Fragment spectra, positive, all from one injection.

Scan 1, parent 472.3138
72.0816	309	C4H10N+
84.0451	74	C4H6NO+
86.0972	999	C5H12N+
130.0504	290	C5H8NO3+
147.0768	572	C5H11N2O3+
199.1810	293	C11H23N2O+
227.1758	178	C12H23N2O2+
246.1456	507	C10H20N3O4+
326.2445	108	C17H32N3O3+ loss of C5H10N2O3
472.3140	325	C22H42N5O6+ precursor
Interpretation: Likely formula C22H41N5O6 ([M+H]+, ion C22H42N5O6+). Confidence 0.99. Eluted at 445 s.

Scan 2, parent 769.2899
189.0527	371	C9H10NaO3+
190.0578	38
352.1143	35
429.1535	39	C21H26NaO8+
444.1766	49	C22H29NaO8+•
445.1844	268	C22H30NaO8+
446.1877	48
607.2376	316	C28H40NaO13+ loss of C6H10O5
608.2407	96
769.2909	999	C34H50NaO18+ precursor
Interpretation: Likely formula C34H50O18 ([M+Na]+, ion C34H50NaO18+). Class: Lignan glycosides. Confidence 0.97. Eluted at 446 s.
Candidates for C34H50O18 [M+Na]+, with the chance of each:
- COc1cc(CC(CO)C(CO)Cc2cc(OC)c(OC3OC(CO)C(O)C(O)C3O)c(OC)c2)cc(OC)c1OC1OC(CO)C(O)C(O)C1O (in silico), p=0.22
- not listed, p=0.78

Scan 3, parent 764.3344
70.0659	59
126.0554	55
138.0552	52
163.0758	152	C10H11O2+
167.0708	999	C9H11O3+
181.0866	57	C10H13O3+
193.0861	129	C11H13O3+
405.1924	527	C22H29O7+
406.1962	66
423.2024	226	C22H31O8+
Interpretation: Likely formula C34H50O18 ([M+NH4]+, ion C34H54NO18+). Class: Lignan glycosides. Confidence 0.98. Eluted at 447 s.

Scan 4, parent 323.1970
55.0551	25
70.0659	21
72.0816	999	C4H10N+
73.0849	52
107.0497	836	C7H7O+
108.0531	73
118.0868	49	C5H12NO2+
217.1552	689	C10H21N2O3+ loss of C7H6O
218.1584	108
323.1973	70	C17H27N2O4+ precursor
Interpretation: Likely formula C17H26N2O4 ([M+H]+, ion C17H27N2O4+). Class: Carboxylic acids and derivatives. Confidence 0.99. Eluted at 442 s.

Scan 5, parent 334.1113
70.0660	43	C4H8N+
76.0223	24
107.0497	999	C7H7O+
108.0530	74
122.0275	412	C3H8NO2S+
228.0694	272	C10H14NO3S+ loss of C7H6O
229.0727	36
Interpretation: Likely formula C17H19NO4S ([M+H]+, ion C17H20NO4S+). Class: Carboxylic acids and derivatives. Confidence 0.99. Eluted at 446 s.

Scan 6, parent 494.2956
70.0659	147	C4H8N+
72.0814	100	C4H10N+
86.0970	120	C5H12N+
120.0812	140	C8H10N+
181.0498	58
320.2322	142	C16H31N3NaO2+ loss of C6H10N2O4
366.2370	170	C14H32N5O6+ loss of C8H9Na
410.2281	101	C18H33N3NaO6+ loss of C4H8N2
449.2727	139
494.2979	999	C22H41N5NaO6+ precursor
Interpretation: Likely formula C22H41N5O6 ([M+Na]+, ion C22H41N5NaO6+). Confidence 0.95. Eluted at 447 s.

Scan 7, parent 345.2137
70.0660	121	C4H8N+
104.0712	154	C4H10NO2+
107.0497	571	C7H7O+
137.0601	999	C8H9O2+
138.0631	60
158.0925	71	C6H12N3O2+ loss of C9H17NO3
175.1189	54	C6H15N4O2+ loss of C9H14O3
177.0553	84	C10H9O3+ loss of C5H20N4O2
210.1133	152	C11H16NO3+ loss of C4H13N3O2
345.2134	353	C15H29N4O5+ precursor
Interpretation: Likely formula C15H28N4O5 ([M+H]+, ion C15H29N4O5+). Confidence 0.94. Eluted at 443 s.
Candidates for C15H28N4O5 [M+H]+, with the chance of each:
- N=C(N)NCCCC(NC(=O)CCCCCCCC(=O)O)C(=O)O (in silico), p=0.21
- not listed, p=0.79

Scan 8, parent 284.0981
69.0343	265	C4H5O+
85.0291	982	C4H5O2+ loss of C5H13NO7
87.0084	325	C3H3O3+ loss of C6H15NO6
97.0291	568	C5H5O2+ loss of C4H13NO7
105.0189	677	C3H5O4+ loss of C6H13NO5
109.0290	305	C6H5O2+ loss of C3H13NO7
127.0395	999	C6H7O3+ loss of C3H11NO6
145.0499	622	C6H9O4+ loss of C3H9NO5
159.0292	258	C6H7O5+ loss of C3H11NO4
231.0505	345	C9H11O7+ loss of 2 H2O + NH3
Interpretation: Likely formula C9H14O9 ([M+NH4]+, ion C9H18NO9+). Confidence 0.96. Eluted at 446 s.
Candidates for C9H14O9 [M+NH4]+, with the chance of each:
- O=C(O)CC(=O)OCC1OC(O)C(O)C(O)C1O, p=0.33
- not listed, p=0.67

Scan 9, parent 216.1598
70.0659	228	C4H8N+ loss of C7H14O3
129.0703	200
137.0713	231
155.0707	286
171.1171	207
173.0816	269
180.1390	400	C11H18NO+ loss of 2 H2O
198.1494	999	C11H20NO2+ loss of H2O
199.1520	189
216.1600	648	C11H22NO3+ precursor
Interpretation: Likely formula C11H21NO3 ([M+H]+, ion C11H22NO3+). Confidence 0.82. Eluted at 449 s.

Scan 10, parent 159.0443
87.0084	28
103.0548	826	C8H7+ loss of C2O2
104.0582	117
105.0341	22
117.0189	28
131.0496	999	C9H7O+ loss of CO
132.0529	185
159.0445	490	C10H7O2+ precursor
Interpretation: Ion formula C10H7O2+; adduct and structure open. Confidence 1.00. Eluted at 445 s.

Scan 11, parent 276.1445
60.0453	422	C2H6NO+
70.0660	999	C4H8N+
88.0399	223	C3H6NO2+ loss of C9H16O4
97.1017	162	C7H13+ loss of C5H9NO6
106.0504	476	C3H8NO3+ loss of C9H14O3
107.0496	648	C7H7O+ loss of C5H15NO5
120.0810	176	C8H10N+ loss of C4H12O6
131.0494	542	C9H7O+ loss of C3H15NO5
258.1360	244
259.1012	173
Interpretation: Likely formula C12H21NO6 ([M+H]+, ion C12H22NO6+). Confidence 0.98. Eluted at 445 s.
Candidates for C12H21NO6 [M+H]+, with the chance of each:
- O=C(O)CCCCCCCC(=O)NC(CO)C(=O)O (in silico), p=0.12
- not listed, p=0.88

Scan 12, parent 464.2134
70.0659	226
86.0971	413
161.0603	319	C10H9O2+
168.0785	547	C9H12O3+•
193.0865	559	C11H13O3+
196.0735	498	C10H12O4+•
211.0972	573	C11H15O4+
267.1245	183	C14H19O5+ loss of C6H15NO6
285.1340	999	C14H21O6+ loss of C6H13NO5
286.1376	217
Interpretation: Ion formula C20H34NO11+; adduct and structure open. Confidence 1.00. Eluted at 443 s.

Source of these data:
Organism or sample type: Cyrtopodium glutiniferum
Acquired on: Q Exactive Plus
Preparation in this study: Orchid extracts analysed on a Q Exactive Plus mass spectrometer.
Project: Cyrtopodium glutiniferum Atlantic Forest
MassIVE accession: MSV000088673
